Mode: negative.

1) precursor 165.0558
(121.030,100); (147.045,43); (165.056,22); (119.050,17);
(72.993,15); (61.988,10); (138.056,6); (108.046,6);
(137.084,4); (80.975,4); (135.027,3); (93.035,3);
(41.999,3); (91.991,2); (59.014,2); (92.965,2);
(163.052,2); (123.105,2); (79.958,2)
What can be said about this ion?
Composition C9H9O3-; not identified further. Confidence 1.00. RT 2.6 min. Energy setting: 77.
Annotated peaks: 147.045 C9H7O2- (H2O lost); 121.030 C7H5O2- (C2H4O lost); 119.050 C8H7O- (CH2O2 lost); 72.993 C2HO3- (C7H8 lost)

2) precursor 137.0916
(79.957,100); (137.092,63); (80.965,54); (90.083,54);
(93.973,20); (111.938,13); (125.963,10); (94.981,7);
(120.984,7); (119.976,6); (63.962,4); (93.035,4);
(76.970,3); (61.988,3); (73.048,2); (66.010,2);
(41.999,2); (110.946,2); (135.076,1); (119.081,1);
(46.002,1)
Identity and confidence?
Unknown. RT 2.5 min. Energy setting: 77.

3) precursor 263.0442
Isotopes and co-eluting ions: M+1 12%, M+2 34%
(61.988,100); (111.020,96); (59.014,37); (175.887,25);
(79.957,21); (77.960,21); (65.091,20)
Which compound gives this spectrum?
Composition C9H12ClN2O5-; not identified further. Confidence 0.99. RT 2.3 min. Energy setting: 77.
Annotated peaks: 111.020 C4H3N2O2-; 59.014 C2H3O2-

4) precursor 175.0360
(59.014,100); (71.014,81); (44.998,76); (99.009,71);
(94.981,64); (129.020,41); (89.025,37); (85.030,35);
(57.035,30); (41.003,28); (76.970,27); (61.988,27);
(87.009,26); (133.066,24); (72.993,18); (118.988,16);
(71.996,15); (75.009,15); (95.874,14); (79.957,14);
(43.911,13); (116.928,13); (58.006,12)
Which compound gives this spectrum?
Composition C5H7N2O5-; not identified further. Confidence 0.93. RT 2.4 min. Energy setting: 77.
Annotated peaks: 99.009 C4H3O3- (CH4N2O2 lost); 89.025 C3H5O3- (C2H2N2O2 lost); 87.009 C3H3O3- (C2H4N2O2 lost); 85.030 C4H5O2- (CH2N2O3 lost); 75.009 C2H3O3-; 72.993 C2HO3-; 71.014 C3H3O2-; 59.014 C2H3O2-; 57.035 C3H5O-; 44.998 CHO2-; 41.003 C2HO-

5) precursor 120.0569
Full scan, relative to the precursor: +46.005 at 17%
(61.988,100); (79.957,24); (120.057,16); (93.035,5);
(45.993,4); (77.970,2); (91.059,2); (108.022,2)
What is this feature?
Not annotated. RT 2.5 min. Energy setting: 77.

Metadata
Sample origin: Mus musculus
Mass spectrometer: Thermo orbitrap exploris 240
Study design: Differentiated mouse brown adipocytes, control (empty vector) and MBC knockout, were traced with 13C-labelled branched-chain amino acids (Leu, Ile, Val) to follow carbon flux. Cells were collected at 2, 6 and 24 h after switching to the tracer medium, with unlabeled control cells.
Genotype: MBC knockout
Treatment: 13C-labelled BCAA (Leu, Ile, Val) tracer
Material: differentiated brown adipocytes
Time: 6 h
Run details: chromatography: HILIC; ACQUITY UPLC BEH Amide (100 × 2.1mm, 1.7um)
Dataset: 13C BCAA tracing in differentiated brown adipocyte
